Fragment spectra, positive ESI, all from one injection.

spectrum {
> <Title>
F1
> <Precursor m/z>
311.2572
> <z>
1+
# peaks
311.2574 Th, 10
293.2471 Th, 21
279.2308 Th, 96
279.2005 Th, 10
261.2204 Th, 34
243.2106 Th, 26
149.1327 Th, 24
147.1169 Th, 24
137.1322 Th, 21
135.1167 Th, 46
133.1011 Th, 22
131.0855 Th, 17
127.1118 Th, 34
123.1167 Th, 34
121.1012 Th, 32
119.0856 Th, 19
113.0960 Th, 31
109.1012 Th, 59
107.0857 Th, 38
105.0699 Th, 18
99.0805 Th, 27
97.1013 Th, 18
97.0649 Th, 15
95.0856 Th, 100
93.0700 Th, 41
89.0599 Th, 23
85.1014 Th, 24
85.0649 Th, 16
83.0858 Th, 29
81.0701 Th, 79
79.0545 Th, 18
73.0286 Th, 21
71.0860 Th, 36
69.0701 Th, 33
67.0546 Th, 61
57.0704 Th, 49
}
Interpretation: Composition C19H35O3+; not identified further. Likely class: Fatty Acyls. (p = 1.00). RT = 4.7 min.
Fragment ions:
  57.0704 C4H9+
  67.0546 C5H7+
  69.0701 C5H9+
  71.0860 C5H11+
  73.0286 C3H5O2+
  79.0545 C6H7+
  81.0701 C6H9+
  83.0858 C6H11+
  85.0649 C5H9O+
  85.1014 C6H13+
  93.0700 C7H9+
  95.0856 C7H11+
  97.0649 C6H9O+
  97.1013 C7H13+
  99.0805 C6H11O+
  105.0699 C8H9+
  107.0857 C8H11+
  109.1012 C8H13+
  113.0960 C7H13O+ loss of C12H22O2
  119.0856 C9H11+ loss of C10H24O3
  121.1012 C9H13+ loss of C10H22O3
  123.1167 C9H15+ loss of C10H20O3
  127.1118 C8H15O+ loss of C11H20O2
  131.0855 C10H11+ loss of C9H24O3
  133.1011 C10H13+ loss of C9H22O3
  135.1167 C10H15+ loss of C9H20O3
  137.1322 C10H17+ loss of C9H18O3
  147.1169 C11H15+ loss of C8H20O3
  149.1327 C11H17+ loss of C8H18O3
  243.2106 C18H27+ loss of CH8O3
  261.2204 C18H29O+ loss of CH6O2
  279.2308 C18H31O2+ loss of CH4O
  293.2471 C19H33O2+ loss of H2O
  311.2574 precursor

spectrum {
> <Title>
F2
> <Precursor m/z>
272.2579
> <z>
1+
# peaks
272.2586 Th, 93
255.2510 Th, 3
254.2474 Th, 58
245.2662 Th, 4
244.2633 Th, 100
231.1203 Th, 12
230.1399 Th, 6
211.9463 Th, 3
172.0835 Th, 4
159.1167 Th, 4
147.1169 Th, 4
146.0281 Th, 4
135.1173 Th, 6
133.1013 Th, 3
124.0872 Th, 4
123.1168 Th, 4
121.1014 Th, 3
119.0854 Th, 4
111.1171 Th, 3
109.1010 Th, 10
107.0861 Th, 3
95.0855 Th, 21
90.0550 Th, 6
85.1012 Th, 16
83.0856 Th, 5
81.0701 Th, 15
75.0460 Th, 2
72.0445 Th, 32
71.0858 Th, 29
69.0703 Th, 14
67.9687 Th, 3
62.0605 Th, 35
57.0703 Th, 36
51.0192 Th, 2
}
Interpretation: Composition C16H34NO2+; not identified further. (p = 1.00). RT = 4.6 min.
Fragment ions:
  57.0703 C4H9+
  62.0605 C2H8NO+
  69.0703 C5H9+
  71.0858 C5H11+
  72.0445 C3H6NO+
  81.0701 C6H9+ loss of C10H25NO2
  83.0856 C6H11+ loss of C10H23NO2
  85.1012 C6H13+ loss of C10H21NO2
  90.0550 C3H8NO2+ loss of C13H26
  95.0855 C7H11+ loss of C9H23NO2
  109.1010 C8H13+ loss of C8H21NO2
  123.1168 C9H15+ loss of C7H19NO2
  135.1173 C10H15+ loss of C6H19NO2
  244.2633 C15H34NO+ loss of CO
  254.2474 C16H32NO+ loss of H2O
  272.2586 precursor

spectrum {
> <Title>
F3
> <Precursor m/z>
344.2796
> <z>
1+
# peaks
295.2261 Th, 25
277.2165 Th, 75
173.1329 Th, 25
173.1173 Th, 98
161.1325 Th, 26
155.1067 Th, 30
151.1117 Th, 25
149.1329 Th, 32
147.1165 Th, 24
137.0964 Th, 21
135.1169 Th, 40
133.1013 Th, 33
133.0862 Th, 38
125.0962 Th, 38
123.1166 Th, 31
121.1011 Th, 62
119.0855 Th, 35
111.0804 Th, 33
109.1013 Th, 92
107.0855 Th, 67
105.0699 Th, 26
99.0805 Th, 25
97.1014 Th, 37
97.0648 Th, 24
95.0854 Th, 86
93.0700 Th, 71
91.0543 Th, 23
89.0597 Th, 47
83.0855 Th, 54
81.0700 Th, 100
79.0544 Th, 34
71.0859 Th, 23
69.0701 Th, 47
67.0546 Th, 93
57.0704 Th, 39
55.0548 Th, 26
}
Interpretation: Composition C19H38NO4+; not identified further. Likely class: Fatty Acyls. (p = 1.00). RT = 4.6 min.
Fragment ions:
  55.0548 C4H7+
  57.0704 C4H9+
  67.0546 C5H7+
  69.0701 C5H9+
  71.0859 C5H11+
  79.0544 C6H7+
  81.0700 C6H9+
  83.0855 C6H11+
  91.0543 C7H7+
  93.0700 C7H9+
  95.0854 C7H11+
  97.0648 C6H9O+
  97.1014 C7H13+
  99.0805 C6H11O+
  105.0699 C8H9+
  107.0855 C8H11+
  109.1013 C8H13+
  111.0804 C7H11O+
  119.0855 C9H11+
  121.1011 C9H13+
  123.1166 C9H15+
  125.0962 C8H13O+
  133.1013 C10H13+
  135.1169 C10H15+
  137.0964 C9H13O+
  147.1165 C11H15+ loss of C8H23NO4
  149.1329 C11H17+ loss of C8H21NO4
  151.1117 C10H15O+ loss of C9H23NO3
  155.1067 C9H15O2+ loss of C10H23NO2
  161.1325 C12H17+ loss of C7H21NO4
  173.1173 C9H17O3+ loss of C10H21NO
  173.1329 C13H17+ loss of C6H21NO4
  277.2165 C18H29O2+ loss of CH9NO2
  295.2261 C18H31O3+ loss of CH7NO

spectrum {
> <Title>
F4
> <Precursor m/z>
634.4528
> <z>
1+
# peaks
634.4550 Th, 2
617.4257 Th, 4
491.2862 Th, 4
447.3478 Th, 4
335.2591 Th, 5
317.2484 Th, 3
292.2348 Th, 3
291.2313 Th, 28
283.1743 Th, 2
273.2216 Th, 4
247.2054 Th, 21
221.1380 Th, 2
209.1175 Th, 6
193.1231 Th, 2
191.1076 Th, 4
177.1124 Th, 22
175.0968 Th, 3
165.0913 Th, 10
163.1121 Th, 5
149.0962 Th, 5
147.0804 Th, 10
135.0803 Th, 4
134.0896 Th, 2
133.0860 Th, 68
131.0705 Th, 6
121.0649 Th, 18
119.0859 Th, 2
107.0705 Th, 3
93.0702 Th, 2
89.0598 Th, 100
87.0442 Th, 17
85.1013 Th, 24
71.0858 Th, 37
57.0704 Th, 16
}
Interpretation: Level 2: Nonoxynol-9 | C33H60O10 | [M+NH4]+ | CCCCCCCCCc1ccc(OCCOCCOCCOCCOCCOCCOCCOCCOCCO)cc1. Class: Benzenoids / Phenol ethers. RT = 4.7 min.
Fragment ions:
  57.0704 C4H9+
  71.0858 C5H11+
  85.1013 C6H13+
  87.0442 C4H7O2+
  89.0598 C4H9O2+
  93.0702 C7H9+
  107.0705 C4H11O3+
  119.0859 C9H11+
  121.0649 C8H9O+
  131.0705 C6H11O3+
  133.0860 C6H13O3+
  135.0803 C9H11O+
  147.0804 C10H11O+
  149.0962 C10H13O+
  163.1121 C11H15O+
  165.0913 C10H13O2+
  175.0968 C8H15O4+
  177.1124 C8H17O4+
  191.1076 C12H15O2+
  193.1231 C12H17O2+
  209.1175 C12H17O3+
  221.1380 C10H21O5+
  247.2054 C17H27O+
  273.2216 C19H29O+
  291.2313 C19H31O2+
  335.2591 C21H35O3+
  491.2862 C24H43O10+ loss of C9H21N
  617.4257 C33H61O10+ loss of NH3
  634.4550 precursor

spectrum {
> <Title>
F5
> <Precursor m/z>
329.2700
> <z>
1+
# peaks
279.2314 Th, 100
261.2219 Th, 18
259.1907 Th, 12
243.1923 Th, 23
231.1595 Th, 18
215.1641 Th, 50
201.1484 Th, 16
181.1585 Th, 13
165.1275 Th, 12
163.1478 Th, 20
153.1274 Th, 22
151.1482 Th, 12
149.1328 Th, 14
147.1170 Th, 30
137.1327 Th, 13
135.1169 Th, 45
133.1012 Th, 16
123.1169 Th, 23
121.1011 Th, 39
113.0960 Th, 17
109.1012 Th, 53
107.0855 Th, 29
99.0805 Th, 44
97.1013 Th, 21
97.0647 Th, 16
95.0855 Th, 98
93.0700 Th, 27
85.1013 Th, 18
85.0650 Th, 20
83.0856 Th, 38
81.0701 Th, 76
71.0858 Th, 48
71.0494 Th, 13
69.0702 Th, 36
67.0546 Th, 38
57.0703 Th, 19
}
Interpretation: C19H37O4+; most likely C19H36O4 as [M+H]+. No structure assigned. (p = 0.83). RT = 4.7 min.
Fragment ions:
  57.0703 C4H9+
  67.0546 C5H7+
  69.0702 C5H9+
  71.0494 C4H7O+
  71.0858 C5H11+
  81.0701 C6H9+
  83.0856 C6H11+
  85.0650 C5H9O+
  85.1013 C6H13+
  93.0700 C7H9+
  95.0855 C7H11+
  97.0647 C6H9O+
  97.1013 C7H13+
  99.0805 C6H11O+
  107.0855 C8H11+
  109.1012 C8H13+
  113.0960 C7H13O+
  121.1011 C9H13+
  123.1169 C9H15+
  133.1012 C10H13+ loss of C9H24O4
  135.1169 C10H15+ loss of C9H22O4
  137.1327 C10H17+ loss of C9H20O4
  147.1170 C11H15+ loss of C8H22O4
  149.1328 C11H17+ loss of C8H20O4
  151.1482 C11H19+ loss of C8H18O4
  153.1274 C10H17O+ loss of C9H20O3
  163.1478 C12H19+ loss of C7H18O4
  165.1275 C11H17O+ loss of C8H20O3
  181.1585 C12H21O+ loss of C7H16O3
  201.1484 C11H21O3+ loss of C8H16O
  215.1641 C12H23O3+ loss of C7H14O
  231.1595 C12H23O4+ loss of C7H14
  259.1907 C14H27O4+ loss of C5H10
  261.2219 C18H29O+ loss of CH8O3
  279.2314 C18H31O2+ loss of CH6O2

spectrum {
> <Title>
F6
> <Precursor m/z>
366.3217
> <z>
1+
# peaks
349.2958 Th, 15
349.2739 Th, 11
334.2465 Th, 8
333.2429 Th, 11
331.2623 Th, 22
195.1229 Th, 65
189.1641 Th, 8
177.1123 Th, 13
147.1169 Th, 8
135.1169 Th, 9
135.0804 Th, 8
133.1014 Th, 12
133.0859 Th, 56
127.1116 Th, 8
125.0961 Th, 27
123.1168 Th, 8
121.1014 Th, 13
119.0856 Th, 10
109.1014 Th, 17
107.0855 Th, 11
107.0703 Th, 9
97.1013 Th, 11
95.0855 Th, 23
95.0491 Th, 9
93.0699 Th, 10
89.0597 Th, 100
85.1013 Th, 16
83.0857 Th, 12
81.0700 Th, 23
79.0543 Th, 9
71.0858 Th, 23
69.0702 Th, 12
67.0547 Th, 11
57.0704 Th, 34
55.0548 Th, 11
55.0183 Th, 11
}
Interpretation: C19H44NO5+; most likely C19H40O5 as [M+NH4]+. No structure assigned. Likely class: Organooxygen compounds. (p = 0.96). RT = 4.7 min.
Fragment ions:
  55.0183 C3H3O+
  55.0548 C4H7+
  57.0704 C4H9+
  67.0547 C5H7+
  69.0702 C5H9+
  71.0858 C5H11+
  79.0543 C6H7+
  81.0700 C6H9+
  83.0857 C6H11+
  85.1013 C6H13+
  93.0699 C7H9+
  95.0491 C6H7O+
  95.0855 C7H11+
  97.1013 C7H13+
  107.0703 C4H11O3+
  107.0855 C8H11+
  109.1014 C8H13+
  119.0856 C9H11+
  121.1014 C9H13+
  123.1168 C9H15+
  125.0961 C8H13O+
  127.1116 C8H15O+
  133.1014 C10H13+
  135.0804 C9H11O+
  135.1169 C10H15+
  147.1169 C11H15+
  189.1641 C14H21+ loss of C5H23NO5
  195.1229 C8H19O5+ loss of C11H25N
  349.2958 C19H41O5+ loss of NH3
Candidates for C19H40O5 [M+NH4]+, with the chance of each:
  2-[2-[2-(2-undecoxyethoxy)ethoxy]ethoxy]ethanol, CCCCCCCCCCCOCCOCCOCCOCCO: 0.31
  other: 0.69

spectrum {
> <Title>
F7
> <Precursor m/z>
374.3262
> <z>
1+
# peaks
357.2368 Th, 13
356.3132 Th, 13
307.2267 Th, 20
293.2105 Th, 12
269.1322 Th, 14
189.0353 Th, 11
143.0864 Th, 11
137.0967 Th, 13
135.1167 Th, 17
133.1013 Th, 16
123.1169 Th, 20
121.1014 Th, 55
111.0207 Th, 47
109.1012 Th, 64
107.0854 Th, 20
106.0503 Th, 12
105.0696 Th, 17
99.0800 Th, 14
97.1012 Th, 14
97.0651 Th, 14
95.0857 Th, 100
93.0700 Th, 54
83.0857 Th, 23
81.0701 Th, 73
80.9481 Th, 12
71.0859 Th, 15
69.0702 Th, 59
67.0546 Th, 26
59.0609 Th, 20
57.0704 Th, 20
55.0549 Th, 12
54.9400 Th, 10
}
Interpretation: Composition C21H44NO4+; not identified further. Likely class: Glycerolipids. (p = 1.00). RT = 4.7 min.
Fragment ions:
  55.0549 C4H7+
  57.0704 C4H9+
  67.0546 C5H7+
  69.0702 C5H9+
  71.0859 C5H11+
  81.0701 C6H9+
  83.0857 C6H11+
  93.0700 C7H9+
  95.0857 C7H11+
  97.0651 C6H9O+
  97.1012 C7H13+
  99.0800 C6H11O+
  105.0696 C8H9+
  107.0854 C8H11+
  109.1012 C8H13+
  121.1014 C9H13+
  123.1169 C9H15+
  133.1013 C10H13+
  135.1167 C10H15+
  137.0967 C9H13O+
  143.0864 C11H11+

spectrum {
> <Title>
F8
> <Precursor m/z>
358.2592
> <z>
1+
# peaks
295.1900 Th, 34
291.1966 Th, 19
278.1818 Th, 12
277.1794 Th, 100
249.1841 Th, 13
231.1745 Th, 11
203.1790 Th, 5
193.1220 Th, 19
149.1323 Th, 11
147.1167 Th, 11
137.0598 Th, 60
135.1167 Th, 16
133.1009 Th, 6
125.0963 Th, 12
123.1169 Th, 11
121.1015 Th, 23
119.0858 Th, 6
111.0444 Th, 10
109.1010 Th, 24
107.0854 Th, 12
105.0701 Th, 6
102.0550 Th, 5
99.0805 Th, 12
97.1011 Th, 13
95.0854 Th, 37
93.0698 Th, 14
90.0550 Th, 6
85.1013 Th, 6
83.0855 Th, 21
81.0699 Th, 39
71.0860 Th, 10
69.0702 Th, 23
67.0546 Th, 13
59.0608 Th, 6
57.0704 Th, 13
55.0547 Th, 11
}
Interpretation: C19H36NO5+; most likely C19H32O5 as [M+NH4]+. No structure assigned. (p = 0.95). RT = 4.7 min.
Fragment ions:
  55.0547 C4H7+
  57.0704 C4H9+
  67.0546 C5H7+
  69.0702 C5H9+
  71.0860 C5H11+
  81.0699 C6H9+
  83.0855 C6H11+
  85.1013 C6H13+
  93.0698 C7H9+
  95.0854 C7H11+
  97.1011 C7H13+
  99.0805 C6H11O+
  105.0701 C8H9+
  107.0854 C8H11+
  109.1010 C8H13+
  111.0444 C6H7O2+
  119.0858 C9H11+
  121.1015 C9H13+
  123.1169 C9H15+
  125.0963 C8H13O+
  133.1009 C10H13+
  135.1167 C10H15+
  137.0598 C8H9O2+
  147.1167 C11H15+
  149.1323 C11H17+
  193.1220 C12H17O2+ loss of C7H19NO3
  231.1745 C16H23O+ loss of C3H13NO4
  249.1841 C16H25O2+ loss of C3H11NO3
  277.1794 C17H25O3+ loss of C2H11NO2
  291.1966 C18H27O3+ loss of CH9NO2
  295.1900 C17H27O4+ loss of C2H9NO
Candidates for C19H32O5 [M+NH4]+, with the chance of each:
  COC(=O)CCCCCCCCCCC1(OC)OC(=O)C(C)=C1C: 0.34
  other: 0.66

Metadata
Source given for the study: environmental samples
Acquired on: Q Exactive
Preparation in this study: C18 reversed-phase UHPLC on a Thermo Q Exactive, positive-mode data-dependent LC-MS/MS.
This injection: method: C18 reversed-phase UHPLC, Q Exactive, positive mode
Data set: EMP 500 Metabolomics
